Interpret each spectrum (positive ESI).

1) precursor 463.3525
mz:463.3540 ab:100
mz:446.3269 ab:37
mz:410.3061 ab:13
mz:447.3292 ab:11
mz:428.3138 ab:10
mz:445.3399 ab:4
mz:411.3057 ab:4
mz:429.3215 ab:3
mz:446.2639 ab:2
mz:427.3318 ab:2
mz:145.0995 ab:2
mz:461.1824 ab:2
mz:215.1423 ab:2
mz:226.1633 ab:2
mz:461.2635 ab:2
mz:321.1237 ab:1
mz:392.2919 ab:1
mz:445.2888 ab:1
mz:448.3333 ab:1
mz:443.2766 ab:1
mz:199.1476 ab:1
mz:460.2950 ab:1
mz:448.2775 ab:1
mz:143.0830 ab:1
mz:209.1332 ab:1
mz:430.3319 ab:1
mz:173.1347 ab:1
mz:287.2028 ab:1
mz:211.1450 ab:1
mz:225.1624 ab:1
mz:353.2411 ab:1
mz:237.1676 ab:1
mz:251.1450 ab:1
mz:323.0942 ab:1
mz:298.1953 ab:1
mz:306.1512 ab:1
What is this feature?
The ion is C27H47N2O4+. RT = 3.6 min.
Peak assignments: 463.3540 C27H47N2O4+ precursor; 446.3269 C27H44NO4+; 427.3318 C27H43N2O2+; 410.3061 C27H40NO2+; 215.1423 C15H19O+

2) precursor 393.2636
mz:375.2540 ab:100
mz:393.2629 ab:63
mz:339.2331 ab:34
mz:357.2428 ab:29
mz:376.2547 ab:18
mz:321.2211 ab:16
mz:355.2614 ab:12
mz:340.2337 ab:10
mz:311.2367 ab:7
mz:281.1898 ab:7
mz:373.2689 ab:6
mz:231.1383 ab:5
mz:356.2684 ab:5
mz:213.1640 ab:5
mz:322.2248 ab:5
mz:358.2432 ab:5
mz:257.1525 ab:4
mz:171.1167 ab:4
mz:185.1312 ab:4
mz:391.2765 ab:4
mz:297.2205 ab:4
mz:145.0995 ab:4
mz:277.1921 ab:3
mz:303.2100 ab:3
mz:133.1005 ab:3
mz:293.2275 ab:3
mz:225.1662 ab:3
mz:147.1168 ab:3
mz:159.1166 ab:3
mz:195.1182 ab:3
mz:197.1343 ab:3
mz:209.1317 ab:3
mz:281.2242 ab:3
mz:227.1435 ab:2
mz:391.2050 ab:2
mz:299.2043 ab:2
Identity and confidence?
C23H37O5+; most likely C23H36O5 as [M+H]+. No structure assigned. Likely class: Steroids and steroid derivatives. RT = 4.3 min.
Chance of each structure for C23H36O5 [M+H]+: 7% 20,22-dihydrodigoxigenin, CC12CCC(O)CC1CCC1C2CC(O)C2(C)C(C3COC(=O)C3)CCC12O; 6% CC(CC(=O)O)C1CCC2C3C(=O)CC4CC(O)CCC4(C)C3CC(O)C12C; 87% something else
Peak assignments: 393.2629 C23H37O5+ precursor; 375.2540 C23H35O4+; 357.2428 C23H33O3+; 321.2211 C23H29O+; 311.2367 C22H31O+; 281.1898 C20H25O+; 231.1383 C15H19O2+; 213.1640 C16H21+; 171.1167 C13H15+

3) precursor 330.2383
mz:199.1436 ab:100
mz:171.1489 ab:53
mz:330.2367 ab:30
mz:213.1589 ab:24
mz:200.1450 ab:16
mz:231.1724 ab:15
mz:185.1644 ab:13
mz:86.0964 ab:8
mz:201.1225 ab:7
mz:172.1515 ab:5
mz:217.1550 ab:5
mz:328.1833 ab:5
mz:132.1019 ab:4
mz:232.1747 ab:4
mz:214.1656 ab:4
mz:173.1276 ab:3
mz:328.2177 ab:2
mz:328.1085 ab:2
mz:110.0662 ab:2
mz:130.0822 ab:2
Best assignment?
C16H32N3O4+; most likely C16H31N3O4 as [M+H]+. No structure assigned. RT = 2.2 min.
Chance of each structure for C16H31N3O4 [M+H]+: 16% Val-Val-Ile, CCC(C)C(NC(=O)C(NC(=O)C(N)C(C)C)C(C)C)C(=O)O; 12% Val-Val-Leu, CC(C)CC(NC(=O)C(NC(=O)C(N)C(C)C)C(C)C)C(=O)O; 72% something else
Peak assignments: 330.2367 C16H32N3O4+ precursor; 231.1724 C14H21N3+•; 217.1550 C10H21N2O3+; 213.1589 C11H21N2O2+; 201.1225 C9H17N2O3+; 199.1436 C10H19N2O2+; 185.1644 C10H21N2O+; 171.1489 C9H19N2O+; 132.1019 C6H14NO2+; 86.0964 C5H12N+

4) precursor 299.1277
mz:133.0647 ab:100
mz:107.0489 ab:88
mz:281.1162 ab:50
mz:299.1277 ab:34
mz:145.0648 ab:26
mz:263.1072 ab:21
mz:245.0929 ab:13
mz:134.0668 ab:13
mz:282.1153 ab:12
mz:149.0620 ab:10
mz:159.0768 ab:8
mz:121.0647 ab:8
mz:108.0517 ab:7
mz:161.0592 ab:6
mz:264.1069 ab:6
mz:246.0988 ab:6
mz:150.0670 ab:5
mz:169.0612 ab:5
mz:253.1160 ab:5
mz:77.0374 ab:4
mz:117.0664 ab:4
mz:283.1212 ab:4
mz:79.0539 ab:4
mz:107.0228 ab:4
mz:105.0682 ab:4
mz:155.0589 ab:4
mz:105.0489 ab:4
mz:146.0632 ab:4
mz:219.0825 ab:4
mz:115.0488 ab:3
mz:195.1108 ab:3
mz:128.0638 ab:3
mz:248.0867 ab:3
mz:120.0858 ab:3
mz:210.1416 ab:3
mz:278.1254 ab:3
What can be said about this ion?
Formula C18H18O4, ion [M+H]+. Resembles Enterolactone (O=C1OCC(Cc2cccc(O)c2)C1Cc1cccc(O)c1) but not peak for peak; possibly an isomer. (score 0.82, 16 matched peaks). RT = 4.1 min.
Peak assignments: 299.1277 C18H19O4+ precursor; 281.1162 C18H17O3+; 263.1072 C18H15O2+; 161.0592 C10H9O2+; 145.0648 C10H9O+; 133.0647 C9H9O+; 107.0489 C7H7O+; 79.0539 C6H7+

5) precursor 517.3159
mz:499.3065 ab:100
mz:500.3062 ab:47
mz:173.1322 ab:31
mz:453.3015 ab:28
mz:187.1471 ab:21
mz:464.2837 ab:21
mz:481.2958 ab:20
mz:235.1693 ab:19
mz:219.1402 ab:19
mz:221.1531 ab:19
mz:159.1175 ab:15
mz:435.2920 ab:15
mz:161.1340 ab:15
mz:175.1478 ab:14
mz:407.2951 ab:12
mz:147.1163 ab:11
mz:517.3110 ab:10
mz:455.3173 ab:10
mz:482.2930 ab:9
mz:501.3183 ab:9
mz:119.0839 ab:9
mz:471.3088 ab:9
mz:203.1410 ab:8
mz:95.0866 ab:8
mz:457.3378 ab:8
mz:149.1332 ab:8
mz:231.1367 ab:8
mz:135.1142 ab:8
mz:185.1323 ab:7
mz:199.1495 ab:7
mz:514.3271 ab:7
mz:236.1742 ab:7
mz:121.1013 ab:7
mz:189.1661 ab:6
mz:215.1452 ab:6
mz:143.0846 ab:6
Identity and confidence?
C30H45O7+; most likely C30H44O7 as [M+H]+. No structure assigned. RT = 5.0 min.
Peak assignments: 517.3110 C30H45O7+ precursor; 499.3065 C30H43O6+; 481.2958 C30H41O5+; 471.3088 C29H43O5+; 453.3015 C29H41O4+; 407.2951 C28H39O2+; 235.1693 C15H23O2+; 221.1531 C14H21O2+; 187.1471 C14H19+; 185.1323 C14H17+; 175.1478 C13H19+; 173.1322 C13H17+; 159.1175 C12H15+; 149.1332 C11H17+; 147.1163 C11H15+; 143.0846 C11H11+; 121.1013 C9H13+

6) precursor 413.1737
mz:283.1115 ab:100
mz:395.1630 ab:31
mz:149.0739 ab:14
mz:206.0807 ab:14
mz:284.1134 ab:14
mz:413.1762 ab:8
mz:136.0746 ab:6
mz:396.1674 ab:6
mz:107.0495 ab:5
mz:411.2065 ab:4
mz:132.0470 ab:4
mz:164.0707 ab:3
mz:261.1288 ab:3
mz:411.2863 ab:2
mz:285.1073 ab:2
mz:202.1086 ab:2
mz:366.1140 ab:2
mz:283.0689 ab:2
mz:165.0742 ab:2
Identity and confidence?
C19H29N2O6S+; most likely C19H28N2O6S as [M+H]+. No structure assigned. RT = 2.9 min.
Chance of each structure for C19H28N2O6S [M+H]+: 19% CC(C)(CO)C(O)C(=O)NCCC(=O)NCCSC(=O)Cc1ccc(O)cc1 (in silico); 81% something else
Peak assignments: 413.1762 C19H29N2O6S+ precursor; 395.1630 C19H27N2O5S+; 283.1115 C13H19N2O3S+; 206.0807 C11H12NO3+; 149.0739 C5H13N2OS+; 107.0495 C7H7O+

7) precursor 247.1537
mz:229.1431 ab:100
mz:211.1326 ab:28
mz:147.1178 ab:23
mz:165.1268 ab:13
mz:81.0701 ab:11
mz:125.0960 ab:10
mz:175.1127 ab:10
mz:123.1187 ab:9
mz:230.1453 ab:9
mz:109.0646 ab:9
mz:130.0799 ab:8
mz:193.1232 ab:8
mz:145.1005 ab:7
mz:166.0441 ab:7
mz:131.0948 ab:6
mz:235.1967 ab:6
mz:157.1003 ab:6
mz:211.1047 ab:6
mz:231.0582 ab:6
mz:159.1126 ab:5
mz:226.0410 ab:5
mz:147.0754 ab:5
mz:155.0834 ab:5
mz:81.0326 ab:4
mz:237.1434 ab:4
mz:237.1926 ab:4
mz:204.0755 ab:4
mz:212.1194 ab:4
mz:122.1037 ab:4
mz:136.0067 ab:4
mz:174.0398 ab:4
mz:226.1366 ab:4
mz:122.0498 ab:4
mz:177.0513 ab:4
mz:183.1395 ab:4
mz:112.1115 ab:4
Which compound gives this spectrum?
C12H23O5+; most likely C12H22O5 as [M+H]+. No structure assigned. RT = 3.0 min.
Chance of each structure for C12H22O5 [M+H]+: 30% 3-hydroxydodecanedioic acid, O=C(O)CCCCCCCCC(O)CC(=O)O; 5% 6-hydroxydodecanedioic acid, O=C(O)CCCCCC(O)CCCCC(=O)O; 5% 5-hydroxydodecanedioic acid, O=C(O)CCCCCCC(O)CCCC(=O)O; 5% 4-hydroxydodecanedioic acid, O=C(O)CCCCCCCC(O)CCC(=O)O (in silico); 55% something else
Peak assignments: 229.1431 C12H21O4+; 211.1326 C12H19O3+; 193.1232 C12H17O2+; 175.1127 C12H15O+; 165.1268 C11H17O+; 157.1003 C12H13+; 147.1178 C11H15+; 145.1005 C11H13+; 125.0960 C8H13O+; 109.0646 C7H9O+; 81.0701 C6H9+; 81.0326 C5H5O+

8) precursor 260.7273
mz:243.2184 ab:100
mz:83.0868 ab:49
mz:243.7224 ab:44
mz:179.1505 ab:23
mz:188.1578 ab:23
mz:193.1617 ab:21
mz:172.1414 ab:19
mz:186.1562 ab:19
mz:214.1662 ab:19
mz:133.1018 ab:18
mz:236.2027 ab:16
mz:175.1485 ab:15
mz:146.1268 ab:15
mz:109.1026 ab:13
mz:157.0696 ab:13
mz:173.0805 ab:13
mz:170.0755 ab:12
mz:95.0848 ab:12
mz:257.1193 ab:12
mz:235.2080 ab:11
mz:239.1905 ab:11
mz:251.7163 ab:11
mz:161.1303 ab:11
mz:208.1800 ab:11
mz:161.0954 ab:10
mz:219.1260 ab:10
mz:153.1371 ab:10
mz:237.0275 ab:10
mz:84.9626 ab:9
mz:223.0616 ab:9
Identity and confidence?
Unassigned. RT = 4.2 min

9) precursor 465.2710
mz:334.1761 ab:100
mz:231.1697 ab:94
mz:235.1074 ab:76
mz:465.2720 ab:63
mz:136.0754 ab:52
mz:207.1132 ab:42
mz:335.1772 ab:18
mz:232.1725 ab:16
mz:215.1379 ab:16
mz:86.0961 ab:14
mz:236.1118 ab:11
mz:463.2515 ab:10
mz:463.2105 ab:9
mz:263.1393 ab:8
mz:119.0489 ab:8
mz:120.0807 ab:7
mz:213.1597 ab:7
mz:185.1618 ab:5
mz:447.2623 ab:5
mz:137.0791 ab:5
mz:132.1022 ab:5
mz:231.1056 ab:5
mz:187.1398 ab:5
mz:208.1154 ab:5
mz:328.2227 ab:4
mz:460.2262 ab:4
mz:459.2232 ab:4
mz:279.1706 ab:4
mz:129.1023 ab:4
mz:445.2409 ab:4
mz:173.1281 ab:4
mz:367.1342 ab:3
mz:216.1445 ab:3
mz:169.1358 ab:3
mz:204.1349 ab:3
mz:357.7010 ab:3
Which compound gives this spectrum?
C23H37N4O6+; most likely C23H36N4O6 as [M+H]+. No structure assigned. RT = 2.5 min.
Peak assignments: 465.2720 C23H37N4O6+ precursor; 334.1761 C17H24N3O4+; 328.2227 C16H30N3O4+; 263.1393 C14H19N2O3+; 235.1074 C12H15N2O3+; 231.1697 C11H23N2O3+; 213.1597 C11H21N2O2+; 207.1132 C11H15N2O2+; 136.0754 C8H10NO+; 132.1022 C6H14NO2+; 120.0807 C8H10N+; 119.0489 C8H7O+; 86.0961 C5H12N+

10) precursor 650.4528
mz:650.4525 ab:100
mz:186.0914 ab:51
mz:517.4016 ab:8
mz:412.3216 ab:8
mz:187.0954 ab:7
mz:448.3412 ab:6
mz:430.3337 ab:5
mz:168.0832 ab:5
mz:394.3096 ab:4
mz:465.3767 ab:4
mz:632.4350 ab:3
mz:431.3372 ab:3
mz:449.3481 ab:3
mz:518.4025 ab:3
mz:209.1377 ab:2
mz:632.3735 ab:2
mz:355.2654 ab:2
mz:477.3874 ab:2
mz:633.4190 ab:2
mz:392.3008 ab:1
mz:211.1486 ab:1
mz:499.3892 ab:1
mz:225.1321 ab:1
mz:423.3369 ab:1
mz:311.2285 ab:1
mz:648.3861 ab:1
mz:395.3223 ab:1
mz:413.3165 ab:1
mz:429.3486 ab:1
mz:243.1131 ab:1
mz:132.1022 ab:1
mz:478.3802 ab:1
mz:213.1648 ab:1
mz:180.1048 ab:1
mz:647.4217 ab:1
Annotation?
Unknown. RT = 5.0 min

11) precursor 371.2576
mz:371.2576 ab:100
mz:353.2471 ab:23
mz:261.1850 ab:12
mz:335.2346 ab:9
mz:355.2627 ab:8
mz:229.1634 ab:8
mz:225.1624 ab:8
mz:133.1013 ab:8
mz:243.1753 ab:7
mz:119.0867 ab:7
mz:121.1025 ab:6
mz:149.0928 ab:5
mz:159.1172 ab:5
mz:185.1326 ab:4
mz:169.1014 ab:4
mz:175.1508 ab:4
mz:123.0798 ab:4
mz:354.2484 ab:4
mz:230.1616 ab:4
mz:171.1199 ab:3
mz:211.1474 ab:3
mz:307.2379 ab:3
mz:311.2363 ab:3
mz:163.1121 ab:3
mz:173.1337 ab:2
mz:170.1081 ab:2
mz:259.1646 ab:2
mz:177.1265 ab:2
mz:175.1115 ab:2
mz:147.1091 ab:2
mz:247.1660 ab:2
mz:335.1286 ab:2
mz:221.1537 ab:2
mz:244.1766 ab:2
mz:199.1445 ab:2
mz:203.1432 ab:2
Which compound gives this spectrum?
The ion is C24H35O3+. RT = 4.9 min.
Peak assignments: 371.2576 C24H35O3+ precursor; 353.2471 C24H33O2+; 311.2363 C22H31O+; 261.1850 C17H25O2+; 243.1753 C17H23O+; 221.1537 C14H21O2+; 211.1474 C16H19+; 203.1432 C14H19O+; 185.1326 C14H17+; 177.1265 C12H17O+; 175.1115 C12H15O+; 170.1081 C13H14+•; 169.1014 C13H13+; 163.1121 C11H15O+; 159.1172 C12H15+; 133.1013 C10H13+; 123.0798 C8H11O+

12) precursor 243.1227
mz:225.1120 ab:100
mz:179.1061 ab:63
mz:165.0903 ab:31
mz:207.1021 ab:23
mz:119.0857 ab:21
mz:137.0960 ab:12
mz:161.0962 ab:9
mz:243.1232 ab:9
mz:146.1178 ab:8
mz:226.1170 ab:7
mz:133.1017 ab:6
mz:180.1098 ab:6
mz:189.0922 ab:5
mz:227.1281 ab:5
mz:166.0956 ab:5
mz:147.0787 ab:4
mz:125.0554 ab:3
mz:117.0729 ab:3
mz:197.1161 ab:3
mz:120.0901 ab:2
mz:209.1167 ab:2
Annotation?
C12H19O5+; most likely C12H18O5 as [M+H]+. No structure assigned. RT = 2.3 min.
Chance of each structure for C12H18O5 [M+H]+: 10% O=C(O)CCC12CCCCC1(O)OC(=O)CC2; 9% O=C(O)CCC1(CCC(=O)O)CCCCC1=O; 7% O=C(O)CCCCC1C(=O)CCC1CC(=O)O (in silico); 5% CC1CCC(CC(=O)O)C(CCC(=O)O)C1=O; 4% 3-[3-(2-carboxyethyl)-2-oxocyclohexyl]propanoic acid, O=C(O)CCC1CCCC(CCC(=O)O)C1=O; 65% something else
Peak assignments: 243.1232 C12H19O5+ precursor; 225.1120 C12H17O4+; 207.1021 C12H15O3+; 179.1061 C11H15O2+; 165.0903 C10H13O2+; 161.0962 C11H13O+; 137.0960 C9H13O+; 133.1017 C10H13+; 119.0857 C9H11+

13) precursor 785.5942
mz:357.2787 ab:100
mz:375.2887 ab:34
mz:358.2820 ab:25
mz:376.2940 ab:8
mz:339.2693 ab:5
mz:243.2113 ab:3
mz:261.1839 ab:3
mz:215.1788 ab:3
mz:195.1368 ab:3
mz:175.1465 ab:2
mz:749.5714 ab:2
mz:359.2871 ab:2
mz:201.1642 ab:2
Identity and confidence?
The ion is C48H81O8+. Likely class: Steroids and steroid derivatives. RT = 5.8 min.
Peak assignments: 375.2887 C24H39O3+; 357.2787 C24H37O2+; 339.2693 C24H35O+

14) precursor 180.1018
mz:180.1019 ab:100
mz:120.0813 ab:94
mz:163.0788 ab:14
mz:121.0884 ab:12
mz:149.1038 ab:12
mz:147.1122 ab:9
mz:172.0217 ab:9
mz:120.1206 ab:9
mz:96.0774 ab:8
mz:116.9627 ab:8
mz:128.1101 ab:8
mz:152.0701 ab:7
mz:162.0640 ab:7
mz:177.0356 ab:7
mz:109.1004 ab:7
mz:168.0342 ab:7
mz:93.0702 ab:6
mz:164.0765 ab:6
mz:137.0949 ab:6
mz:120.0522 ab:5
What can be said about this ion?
C10H14NO2+; most likely C10H13NO2 as [M+H]+. No structure assigned. RT = 1.8 min.
Chance of each structure for C10H13NO2 [M+H]+: 39% Methyl l-phenylalaninate, COC(=O)C(N)Cc1ccccc1; 61% something else
Peak assignments: 180.1019 C10H14NO2+ precursor; 152.0701 C8H10NO2+; 121.0884 C8H11N+•; 120.0813 C8H10N+; 109.1004 C8H13+; 93.0702 C7H9+

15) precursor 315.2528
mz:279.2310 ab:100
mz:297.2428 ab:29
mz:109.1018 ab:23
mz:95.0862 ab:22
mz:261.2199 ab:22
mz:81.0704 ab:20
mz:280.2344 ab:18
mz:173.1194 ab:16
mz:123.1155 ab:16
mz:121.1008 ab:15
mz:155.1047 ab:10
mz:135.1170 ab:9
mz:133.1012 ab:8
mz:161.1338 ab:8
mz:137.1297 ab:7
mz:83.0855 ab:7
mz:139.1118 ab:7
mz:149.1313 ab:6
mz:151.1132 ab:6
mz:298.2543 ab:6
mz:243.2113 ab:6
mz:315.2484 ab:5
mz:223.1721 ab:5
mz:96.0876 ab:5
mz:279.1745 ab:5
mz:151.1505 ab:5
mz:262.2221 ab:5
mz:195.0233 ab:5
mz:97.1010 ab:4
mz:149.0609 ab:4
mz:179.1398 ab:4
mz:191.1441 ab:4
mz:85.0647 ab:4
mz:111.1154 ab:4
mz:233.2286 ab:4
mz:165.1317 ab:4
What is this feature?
The ion is C18H35O4+. RT = 5.8 min.
Peak assignments: 297.2428 C18H33O3+; 279.2310 C18H31O2+; 243.2113 C18H27+; 139.1118 C9H15O+; 135.1170 C10H15+; 133.1012 C10H13+; 121.1008 C9H13+; 109.1018 C8H13+; 97.1010 C7H13+; 95.0862 C7H11+; 83.0855 C6H11+; 81.0704 C6H9+

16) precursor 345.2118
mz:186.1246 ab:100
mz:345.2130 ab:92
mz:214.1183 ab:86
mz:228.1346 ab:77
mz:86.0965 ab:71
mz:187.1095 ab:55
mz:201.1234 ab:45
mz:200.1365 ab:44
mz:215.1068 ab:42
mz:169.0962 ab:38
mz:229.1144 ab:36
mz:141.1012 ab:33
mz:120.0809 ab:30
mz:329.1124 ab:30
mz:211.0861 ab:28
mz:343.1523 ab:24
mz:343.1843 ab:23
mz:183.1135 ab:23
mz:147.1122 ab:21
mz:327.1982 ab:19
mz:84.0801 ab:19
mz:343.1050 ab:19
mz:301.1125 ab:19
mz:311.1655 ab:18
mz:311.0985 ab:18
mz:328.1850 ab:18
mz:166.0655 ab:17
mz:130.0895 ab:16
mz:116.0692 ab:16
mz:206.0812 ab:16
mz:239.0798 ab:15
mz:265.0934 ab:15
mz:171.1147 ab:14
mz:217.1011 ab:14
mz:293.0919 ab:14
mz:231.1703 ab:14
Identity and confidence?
C15H29N4O5+; most likely C15H28N4O5 as [M+H]+. No structure assigned. RT = 1.9 min.
Peak assignments: 345.2130 C15H29N4O5+ precursor; 231.1703 C11H23N2O3+; 228.1346 C10H18N3O3+; 214.1183 C9H16N3O3+; 201.1234 C9H17N2O3+; 187.1095 C11H13N3+•; 183.1135 C9H15N2O2+; 169.0962 C8H13N2O2+; 166.0655 C12H8N+; 147.1122 C6H15N2O2+; 141.1012 C7H13N2O+; 120.0809 C8H10N+; 86.0965 C5H12N+; 84.0801 C5H10N+

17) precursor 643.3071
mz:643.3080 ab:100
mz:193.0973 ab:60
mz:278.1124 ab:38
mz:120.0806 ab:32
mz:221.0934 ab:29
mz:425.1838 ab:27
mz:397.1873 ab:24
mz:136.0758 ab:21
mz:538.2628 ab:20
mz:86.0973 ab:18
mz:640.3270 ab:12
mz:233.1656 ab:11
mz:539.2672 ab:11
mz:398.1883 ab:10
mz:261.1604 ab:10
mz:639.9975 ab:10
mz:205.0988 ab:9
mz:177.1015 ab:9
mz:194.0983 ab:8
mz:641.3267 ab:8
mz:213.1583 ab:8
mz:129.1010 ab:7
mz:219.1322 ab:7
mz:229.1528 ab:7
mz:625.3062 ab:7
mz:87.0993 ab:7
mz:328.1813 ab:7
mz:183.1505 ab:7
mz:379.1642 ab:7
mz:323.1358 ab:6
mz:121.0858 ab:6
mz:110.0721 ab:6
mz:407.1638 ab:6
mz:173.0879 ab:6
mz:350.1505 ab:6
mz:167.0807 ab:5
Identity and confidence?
The ion is C31H43N6O9+. RT = 2.7 min.
Peak assignments: 643.3080 C31H43N6O9+ precursor; 538.2628 C25H38N4O9+•; 425.1838 C24H27NO6+•; 397.1873 C21H25N4O4+; 379.1642 C22H23N2O4+; 350.1505 C20H20N3O3+; 328.1813 C22H22N3+; 323.1358 C14H19N4O5+; 278.1124 C11H14N6O3+•; 261.1604 C15H21N2O2+; 233.1656 C14H21N2O+; 193.0973 C10H13N2O2+; 177.1015 C10H13N2O+; 167.0807 C8H11N2O2+; 136.0758 C8H10NO+; 120.0806 C8H10N+; 110.0721 C5H8N3+; 86.0973 C5H12N+

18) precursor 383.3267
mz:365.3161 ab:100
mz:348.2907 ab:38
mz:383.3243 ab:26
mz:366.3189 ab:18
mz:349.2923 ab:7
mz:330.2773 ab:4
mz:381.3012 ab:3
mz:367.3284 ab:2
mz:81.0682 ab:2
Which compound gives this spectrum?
C22H43N2O3+; most likely C22H42N2O3 as [M+H]+. No structure assigned. RT = 4.9 min.
Peak assignments: 383.3243 C22H43N2O3+ precursor; 365.3161 C22H41N2O2+; 348.2907 C22H38NO2+

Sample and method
Organism: Mus musculus
Acquired on: maXis
Treatment: saline control
Material: cecum
Dataset: CalTech murine model autism study
